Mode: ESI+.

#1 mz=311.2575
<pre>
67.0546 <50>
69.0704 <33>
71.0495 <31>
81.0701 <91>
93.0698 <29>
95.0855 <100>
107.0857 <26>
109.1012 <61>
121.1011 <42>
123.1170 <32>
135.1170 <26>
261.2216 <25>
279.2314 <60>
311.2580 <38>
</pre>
Composition C19H35O3+; not identified further. Retention 374 s.
Fragment ions: 311.2580 precursor; 279.2314 C18H31O2+ loss of CH4O; 261.2216 C18H29O+ loss of CH6O2; 135.1170 C10H15+ loss of C9H20O3; 123.1170 C9H15+ loss of C10H20O3; 121.1011 C9H13+ loss of C10H22O3; 109.1012 C8H13+; 107.0857 C8H11+; 95.0855 C7H11+; 93.0698 C7H9+; 81.0701 C6H9+; 71.0495 C4H7O+; 69.0704 C5H9+; 67.0546 C5H7+

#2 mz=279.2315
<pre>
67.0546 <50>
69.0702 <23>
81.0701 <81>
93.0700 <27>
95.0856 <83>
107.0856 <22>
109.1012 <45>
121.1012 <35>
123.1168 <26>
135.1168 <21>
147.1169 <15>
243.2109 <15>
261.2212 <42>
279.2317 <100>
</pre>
Composition C18H31O2+; not identified further. Class: Fatty Acyls. Retention 374 s.
Fragment ions: 279.2317 precursor; 261.2212 C18H29O+ loss of H2O; 243.2109 C18H27+ loss of 2 H2O; 147.1169 C11H15+ loss of C7H16O2; 135.1168 C10H15+ loss of C8H16O2; 123.1168 C9H15+ loss of C9H16O2; 121.1012 C9H13+ loss of C9H18O2; 109.1012 C8H13+ loss of C10H18O2; 107.0856 C8H11+ loss of C10H20O2; 95.0856 C7H11+ loss of C11H20O2; 93.0700 C7H9+ loss of C11H22O2; 81.0701 C6H9+ loss of C12H22O2; 69.0702 C5H9+; 67.0546 C5H7+

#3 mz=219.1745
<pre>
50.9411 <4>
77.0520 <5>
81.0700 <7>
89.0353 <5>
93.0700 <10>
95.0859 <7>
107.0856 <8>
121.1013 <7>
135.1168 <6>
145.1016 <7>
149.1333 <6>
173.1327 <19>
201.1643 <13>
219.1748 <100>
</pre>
Composition C15H23O+; not identified further. Retention 379 s.
Fragment ions: 219.1748 precursor; 201.1643 C15H21+ loss of H2O; 173.1327 C13H17+ loss of C2H6O; 149.1333 C11H17+ loss of C4H6O; 145.1016 C11H13+ loss of C4H10O; 135.1168 C10H15+ loss of C5H8O; 121.1013 C9H13+ loss of C6H10O; 107.0856 C8H11+ loss of C7H12O; 95.0859 C7H11+ loss of C8H12O; 93.0700 C7H9+ loss of C8H14O; 81.0700 C6H9+ loss of C9H14O

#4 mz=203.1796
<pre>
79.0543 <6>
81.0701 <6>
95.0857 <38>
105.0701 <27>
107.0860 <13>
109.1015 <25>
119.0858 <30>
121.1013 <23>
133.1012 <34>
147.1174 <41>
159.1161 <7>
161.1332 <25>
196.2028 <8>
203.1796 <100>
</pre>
Composition C15H23+; not identified further. Retention 379 s.
Fragment ions: 203.1796 precursor; 161.1332 C12H17+ loss of C3H6; 159.1161 C12H15+ loss of C3H8; 147.1174 C11H15+ loss of C4H8; 133.1012 C10H13+ loss of C5H10; 121.1013 C9H13+ loss of C6H10; 119.0858 C9H11+ loss of C6H12; 109.1015 C8H13+ loss of C7H10; 107.0860 C8H11+ loss of C7H12; 105.0701 C8H9+ loss of C7H14; 95.0857 C7H11+ loss of C8H12; 81.0701 C6H9+ loss of C9H14; 79.0543 C6H7+ loss of C9H16

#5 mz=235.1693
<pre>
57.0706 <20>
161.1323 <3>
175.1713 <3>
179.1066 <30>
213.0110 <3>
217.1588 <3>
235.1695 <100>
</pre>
Composition C15H23O2+; not identified further. Retention 379 s.
Fragment ions: 235.1695 precursor; 217.1588 C15H21O+ loss of H2O; 179.1066 C11H15O2+ loss of C4H8; 161.1323 C12H17+ loss of C3H6O2; 57.0706 C4H9+ loss of C11H14O2

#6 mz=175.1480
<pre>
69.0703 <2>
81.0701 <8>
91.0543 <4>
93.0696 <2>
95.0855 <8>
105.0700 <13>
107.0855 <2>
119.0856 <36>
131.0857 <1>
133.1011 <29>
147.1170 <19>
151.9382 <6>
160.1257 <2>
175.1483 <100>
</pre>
Composition C13H19+; not identified further. Retention 383 s.
Fragment ions: 175.1483 precursor; 147.1170 C11H15+ loss of C2H4; 133.1011 C10H13+ loss of C3H6; 119.0856 C9H11+ loss of C4H8; 107.0855 C8H11+ loss of C5H8; 105.0700 C8H9+ loss of C5H10; 95.0855 C7H11+ loss of C6H8; 93.0696 C7H9+ loss of C6H10; 91.0543 C7H7+ loss of C6H12; 81.0701 C6H9+ loss of C7H10; 69.0703 C5H9+ loss of C8H10

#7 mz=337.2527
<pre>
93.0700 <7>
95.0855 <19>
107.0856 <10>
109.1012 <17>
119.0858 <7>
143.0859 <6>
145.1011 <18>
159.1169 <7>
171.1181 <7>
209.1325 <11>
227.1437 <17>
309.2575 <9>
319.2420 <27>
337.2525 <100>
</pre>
Composition C24H33O+; not identified further. Retention 383 s.
Fragment ions: 337.2525 precursor; 319.2420 C24H31+ loss of H2O; 309.2575 C23H33+ loss of CO; 227.1437 C16H19O+ loss of C8H14; 209.1325 C16H17+ loss of C8H16O; 159.1169 C12H15+ loss of C12H18O; 145.1011 C11H13+ loss of C13H20O; 143.0859 C11H11+ loss of C13H22O; 119.0858 C9H11+; 109.1012 C8H13+; 107.0856 C8H11+; 95.0855 C7H11+; 93.0700 C7H9+

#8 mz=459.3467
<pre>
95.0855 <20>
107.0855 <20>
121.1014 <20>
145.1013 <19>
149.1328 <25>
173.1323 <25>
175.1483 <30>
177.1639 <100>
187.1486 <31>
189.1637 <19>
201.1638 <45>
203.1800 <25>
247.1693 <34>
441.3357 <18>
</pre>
Likely formula C29H46O4 ([M+H]+, ion C29H47O4+). Class: Prenol lipids. Retention 387 s.
Fragment ions: 441.3357 C29H45O3+ loss of H2O; 247.1693 C16H23O2+; 203.1800 C15H23+; 201.1638 C15H21+; 189.1637 C14H21+; 187.1486 C14H19+; 177.1639 C13H21+; 175.1483 C13H19+; 173.1323 C13H17+; 149.1328 C11H17+; 145.1013 C11H13+; 121.1014 C9H13+; 107.0855 C8H11+; 95.0855 C7H11+

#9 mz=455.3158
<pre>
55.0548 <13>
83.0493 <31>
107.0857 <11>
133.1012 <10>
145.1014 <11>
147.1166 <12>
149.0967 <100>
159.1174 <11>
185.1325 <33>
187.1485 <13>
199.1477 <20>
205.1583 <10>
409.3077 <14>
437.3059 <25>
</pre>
Composition C29H43O4+; not identified further. Retention 388 s.
Fragment ions: 437.3059 C29H41O3+ loss of H2O; 205.1583 C14H21O+; 199.1477 C15H19+; 187.1485 C14H19+; 185.1325 C14H17+; 159.1174 C12H15+; 149.0967 C10H13O+; 147.1166 C11H15+; 145.1014 C11H13+; 133.1012 C10H13+; 107.0857 C8H11+; 83.0493 C5H7O+; 55.0548 C4H7+

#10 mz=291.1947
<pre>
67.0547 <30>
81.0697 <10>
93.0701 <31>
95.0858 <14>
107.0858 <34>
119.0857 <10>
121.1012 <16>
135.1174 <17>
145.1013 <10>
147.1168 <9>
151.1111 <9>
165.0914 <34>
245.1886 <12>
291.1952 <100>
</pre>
Composition C18H27O3+; not identified further. Retention 388 s.
Fragment ions: 291.1952 precursor; 165.0914 C10H13O2+ loss of C8H14O; 151.1111 C10H15O+ loss of C8H12O2; 147.1168 C11H15+ loss of C7H12O3; 145.1013 C11H13+ loss of C7H14O3; 135.1174 C10H15+ loss of C8H12O3; 121.1012 C9H13+ loss of C9H14O3; 119.0857 C9H11+ loss of C9H16O3; 107.0858 C8H11+ loss of C10H16O3; 95.0858 C7H11+ loss of C11H16O3; 93.0701 C7H9+ loss of C11H18O3; 81.0697 C6H9+; 67.0547 C5H7+

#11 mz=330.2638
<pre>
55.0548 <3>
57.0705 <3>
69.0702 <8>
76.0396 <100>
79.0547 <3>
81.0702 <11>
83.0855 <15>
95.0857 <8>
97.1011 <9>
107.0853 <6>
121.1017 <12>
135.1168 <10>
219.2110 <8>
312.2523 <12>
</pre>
C18H35NO4, seen as [M+H]+. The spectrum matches 3-hydroxyhexadecanoyl glycine, CCCCCCCCCCCCCC(O)CC(=O)NCC(=O)O (MSI level 2). The spectrum does not place double bonds or branches. (Carboxylic acids and derivatives). Retention 390 s.
Fragment ions: 312.2523 C18H34NO3+ loss of H2O; 219.2110 C16H27+ loss of C2H9NO4; 135.1168 C10H15+ loss of C8H21NO4; 121.1017 C9H13+; 107.0853 C8H11+; 97.1011 C7H13+; 95.0857 C7H11+; 83.0855 C6H11+; 81.0702 C6H9+; 79.0547 C6H7+; 76.0396 C2H6NO2+; 69.0702 C5H9+; 57.0705 C4H9+; 55.0548 C4H7+

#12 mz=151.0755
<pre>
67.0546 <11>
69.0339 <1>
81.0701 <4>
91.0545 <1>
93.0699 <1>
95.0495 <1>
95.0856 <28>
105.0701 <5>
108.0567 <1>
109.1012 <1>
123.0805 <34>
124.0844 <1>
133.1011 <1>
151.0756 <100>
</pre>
Composition C9H11O2+; not identified further. Retention 392 s.
Fragment ions: 151.0756 precursor; 123.0805 C8H11O+ loss of CO; 105.0701 C8H9+ loss of CH2O2; 95.0856 C7H11+ loss of C2O2; 81.0701 C6H9+ loss of C3H2O2; 67.0546 C5H7+ loss of C4H4O2

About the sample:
Sample origin: Mus musculus
Instrument: Q Exactive
Social defeat: SHC
Method: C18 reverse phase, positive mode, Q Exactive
Latitude and longitude as deposited: 40.10 N, 107.25 W
Time: day 62
Strain: C57BL/6N
Setting: chronic disruption of rhythms
Material: feces
Treatment: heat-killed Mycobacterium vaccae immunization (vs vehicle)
Data set: ONR Primary - Stool
Keywords: GNPS, stool, sleep, metabolomics
